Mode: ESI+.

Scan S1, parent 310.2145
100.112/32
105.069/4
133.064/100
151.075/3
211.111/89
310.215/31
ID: Ion C21H28NO+, likely [M+H]+ of C21H27NO; structure open. Observed at 7.9 min.

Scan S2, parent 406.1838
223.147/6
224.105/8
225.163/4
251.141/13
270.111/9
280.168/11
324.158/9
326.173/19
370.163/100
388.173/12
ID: Fragments: 388.173 C21H26NO6+, 370.163 C21H24NO5+, 326.173 C20H24NO3+, 251.141 C18H19O+. Ion C21H28NO7+, likely [M+H]+ of C21H27NO7; structure open. Observed at 8.1 min.

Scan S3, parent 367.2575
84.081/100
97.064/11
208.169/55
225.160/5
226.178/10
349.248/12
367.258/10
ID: The ion is C20H35N2O4+. Likely class: Carboxylic acids and derivatives. Observed at 8.2 min.

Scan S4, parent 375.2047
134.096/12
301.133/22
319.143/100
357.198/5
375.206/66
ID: Ion C24H27N2O2+, likely [M+H]+ of C24H26N2O2; structure open. Observed at 9.3 min.

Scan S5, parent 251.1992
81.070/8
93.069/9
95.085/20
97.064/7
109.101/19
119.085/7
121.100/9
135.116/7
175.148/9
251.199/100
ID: The ion is C16H27O2+. Observed at 9.5 min.

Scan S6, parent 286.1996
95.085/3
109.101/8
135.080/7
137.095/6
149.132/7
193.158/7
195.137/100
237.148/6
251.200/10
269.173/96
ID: The ion is C15H28NO4+. Observed at 9.8 min.

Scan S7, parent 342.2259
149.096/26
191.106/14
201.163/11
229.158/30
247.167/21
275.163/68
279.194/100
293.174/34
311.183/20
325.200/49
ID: Fragments: 325.200 C18H29O5+, 279.194 C17H27O3+, 275.163 C17H23O3+. Ion C18H32NO5+, likely [M+NH4]+ of C18H28O5; structure open. Observed at 10.0 min.

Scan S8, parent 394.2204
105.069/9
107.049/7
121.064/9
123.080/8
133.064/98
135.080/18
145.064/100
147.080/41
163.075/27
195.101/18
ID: Fragment formulas: 145.064 C10H9O+, 133.064 C9H9O+. Ion C21H32NO6+, likely [M+NH4]+ of C21H28O6; structure open. Observed at 8.2 min.

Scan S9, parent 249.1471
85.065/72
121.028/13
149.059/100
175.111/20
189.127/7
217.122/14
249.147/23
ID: The ion is C15H21O3+. Observed at 9.8 min.

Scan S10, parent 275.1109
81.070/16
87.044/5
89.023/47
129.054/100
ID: Tentative composition C12H19O7+. Another ion of the same compound would help confirm this. Observed at 8.5 min.

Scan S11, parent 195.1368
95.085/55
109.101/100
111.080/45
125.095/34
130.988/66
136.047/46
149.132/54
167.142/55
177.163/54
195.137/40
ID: The ion is C12H19O2+. Observed at 8.4 min.

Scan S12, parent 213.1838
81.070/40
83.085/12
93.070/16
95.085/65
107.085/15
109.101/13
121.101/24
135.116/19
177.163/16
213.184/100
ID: Ion C13H25O2+, likely [M+H]+ of C13H24O2; structure open. Observed at 9.5 min.

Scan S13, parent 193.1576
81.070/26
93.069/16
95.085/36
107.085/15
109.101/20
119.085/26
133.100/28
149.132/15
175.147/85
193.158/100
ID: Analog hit: 12-Hydroxy lauric acid | O=C(O)CCCCCCCCCCCO | [M+H-2H2O]+ | delta +12.0000 | +C. That gives C13H21O+. Treat the relationship as a lead only. Observed at 9.3 min.

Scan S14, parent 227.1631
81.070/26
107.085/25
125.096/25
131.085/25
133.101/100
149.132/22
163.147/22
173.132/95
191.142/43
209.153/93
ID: Fragments: 209.153 C13H21O2+, 173.132 C13H17+, 133.101 C10H13+. The ion is C13H23O3+. Observed at 8.1 min.

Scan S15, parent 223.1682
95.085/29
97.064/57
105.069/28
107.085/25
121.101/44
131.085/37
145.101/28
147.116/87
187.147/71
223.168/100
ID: The ion is C14H23O2+. Observed at 9.1 min.

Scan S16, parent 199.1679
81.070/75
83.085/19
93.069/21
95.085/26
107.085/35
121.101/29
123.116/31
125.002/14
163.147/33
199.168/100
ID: The ion is C12H23O2+. Observed at 8.6 min.

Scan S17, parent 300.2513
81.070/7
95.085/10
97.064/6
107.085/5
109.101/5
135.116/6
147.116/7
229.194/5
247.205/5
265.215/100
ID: Main product ions: 265.215 C17H29O2+, 95.085 C7H11+. The ion is C17H34NO3+. Observed at 9.7 min.

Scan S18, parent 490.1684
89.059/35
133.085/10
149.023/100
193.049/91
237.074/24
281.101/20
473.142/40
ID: Ion C24H28NO10+, likely [M+NH4]+ of C24H24O10; structure open. Likely class: Carboxylic acids and derivatives. Observed at 9.2 min.
Chance of each structure for C24H24O10 [M+NH4]+: O=C1OCCOCCOC(=O)c2ccccc2C(=O)OCCOCCOC(=O)c2ccccc21, p=30%; O=C1OCCOCCOC(=O)c2ccc(cc2)C(=O)OCCOCCOC(=O)c2ccc1cc2, p=24%; something else, p=46%

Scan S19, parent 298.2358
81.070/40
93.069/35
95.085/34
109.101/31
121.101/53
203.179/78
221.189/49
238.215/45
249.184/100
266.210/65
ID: Peaks explained: 266.210 C16H28NO2+, 249.184 C16H25O2+, 203.179 C15H23+. The ion is C17H32NO3+. Observed at 10.0 min.

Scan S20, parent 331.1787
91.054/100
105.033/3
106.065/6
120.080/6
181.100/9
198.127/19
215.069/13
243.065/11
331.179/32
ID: Tentative composition C22H23N2O+. Observed at 10.0 min.

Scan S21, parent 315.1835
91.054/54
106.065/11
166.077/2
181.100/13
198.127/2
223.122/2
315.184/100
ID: Ion C22H23N2+, likely [M+H]+ of C22H22N2; structure open. Likely class: Benzene and substituted derivatives. Observed at 8.0 min.
Chance of each structure for C22H22N2 [M+H]+: N,N,N'-tribenzylmethanimidamide, C(=NCc1ccccc1)N(Cc1ccccc1)Cc1ccccc1, p=28%; N=C(Cc1ccccc1)N(Cc1ccccc1)Cc1ccccc1 (in silico), p=12%; something else, p=60%

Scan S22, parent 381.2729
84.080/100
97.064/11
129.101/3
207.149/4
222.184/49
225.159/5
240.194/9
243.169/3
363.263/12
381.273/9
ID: Ion C21H37N2O4+, likely [M+H]+ of C21H36N2O4; structure open. Observed at 8.8 min.

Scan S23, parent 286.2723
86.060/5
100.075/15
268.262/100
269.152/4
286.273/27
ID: Ion C17H36NO2+, likely [M+H]+ of C17H35NO2; structure open. Observed at 9.5 min.

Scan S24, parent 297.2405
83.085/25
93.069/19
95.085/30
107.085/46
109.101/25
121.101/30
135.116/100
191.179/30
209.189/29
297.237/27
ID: Assigned ions: 135.116 C10H15+, 107.085 C8H11+, 95.085 C7H11+. The ion is C18H33O3+. Observed at 9.6 min.

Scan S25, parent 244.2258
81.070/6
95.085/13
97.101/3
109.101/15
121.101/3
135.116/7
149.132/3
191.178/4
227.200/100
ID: Main product ions: 227.200 C14H27O2+, 109.101 C8H13+, 95.085 C7H11+. Ion C14H30NO2+, likely [M+NH4]+ of C14H26O2; structure open. Observed at 10.0 min.

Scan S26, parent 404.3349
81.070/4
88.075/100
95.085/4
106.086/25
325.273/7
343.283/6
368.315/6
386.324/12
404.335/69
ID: Fragment formulas: 386.324 C22H44NO4+, 106.086 C4H12NO2+, 88.075 C4H10NO+. Ion C22H46NO5+, likely [M+H]+ of C22H45NO5; structure open. Likely class: Fatty Acyls. Observed at 8.4 min.
Chance of each structure for C22H45NO5 [M+H]+: CCCCCCCCC(O)C(O)CCCCCCCC(=O)N(CCO)CCO (in silico), p=15%; something else, p=85%

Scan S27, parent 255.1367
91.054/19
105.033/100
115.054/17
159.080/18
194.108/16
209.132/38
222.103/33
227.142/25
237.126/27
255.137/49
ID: Fragments: 237.126 C17H17O+, 227.142 C16H19O+, 209.132 C16H17+, 159.080 C11H11O+, 105.033 C7H5O+, 91.054 C7H7+. The ion is C17H19O2+. Observed at 9.9 min.

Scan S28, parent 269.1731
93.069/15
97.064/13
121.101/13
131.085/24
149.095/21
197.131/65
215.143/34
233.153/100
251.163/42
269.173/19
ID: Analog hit: FA 18:2;O3 | [M+H-H2O]+ | delta -42.0470 | -C3H6. That gives C15H25O4+. The formula is firmer than the structure. Observed at 8.6 min.

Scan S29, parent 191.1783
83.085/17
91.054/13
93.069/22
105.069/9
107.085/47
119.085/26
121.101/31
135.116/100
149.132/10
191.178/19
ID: The ion is C14H23+. Possibly formed in the source. Observed at 9.6 min.

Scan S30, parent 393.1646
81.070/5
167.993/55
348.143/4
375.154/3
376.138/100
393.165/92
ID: Fragment formulas: 376.138 C20H26NO2S2+, 167.993 C7H6NS2+, 81.070 C6H9+. Ion C20H29N2O2S2+, likely [M+H]+ of C20H28N2O2S2; structure open. Likely class: Benzothiazoles. Observed at 10.0 min.

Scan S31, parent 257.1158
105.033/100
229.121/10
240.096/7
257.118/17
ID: Main product ions: 229.121 C15H17O2+, 105.033 C7H5O+. The ion is C16H17O3+. Observed at 9.7 min.

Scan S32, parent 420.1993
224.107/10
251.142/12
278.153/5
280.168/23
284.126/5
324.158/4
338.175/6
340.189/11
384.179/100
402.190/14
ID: Ion C22H30NO7+, likely [M+H]+ of C22H29NO7; structure open. Observed at 8.3 min.

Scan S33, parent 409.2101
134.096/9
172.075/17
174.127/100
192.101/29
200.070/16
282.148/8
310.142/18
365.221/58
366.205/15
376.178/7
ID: Ion C24H29N2O4+, likely [M+H]+ of C24H28N2O4; structure open. Observed at 8.7 min.

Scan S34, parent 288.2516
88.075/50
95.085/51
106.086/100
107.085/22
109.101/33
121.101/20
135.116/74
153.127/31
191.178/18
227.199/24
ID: Peaks explained: 135.116 C10H15+, 106.086 C4H12NO2+, 95.085 C7H11+, 88.075 C4H10NO+. The ion is C16H34NO3+. Observed at 9.6 min.

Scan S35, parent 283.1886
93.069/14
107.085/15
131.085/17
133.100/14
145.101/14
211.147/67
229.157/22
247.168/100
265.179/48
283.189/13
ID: Assigned ions: 247.168 C16H23O2+, 211.147 C16H19+. The ion is C16H27O4+. Observed at 9.3 min.

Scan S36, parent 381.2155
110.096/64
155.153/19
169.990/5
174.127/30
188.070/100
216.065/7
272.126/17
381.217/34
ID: Tentative composition C23H29N2O3+. Observed at 7.8 min.

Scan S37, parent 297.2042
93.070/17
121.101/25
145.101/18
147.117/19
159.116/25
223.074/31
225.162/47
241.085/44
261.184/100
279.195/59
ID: The ion is C17H29O4+. Observed at 9.8 min.

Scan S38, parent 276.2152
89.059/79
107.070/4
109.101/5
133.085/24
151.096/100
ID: Tentative composition C14H30NO4+. Observed at 8.1 min.

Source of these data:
Source given for the study: environmental samples
Acquired on: Q Exactive
Method: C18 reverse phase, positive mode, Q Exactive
Extract: solid phase extraction (PPL), methanol
Material: soil dissolved organic matter
Setting: Amazon rain-forest soil
Data set: Soil DOM
MassIVE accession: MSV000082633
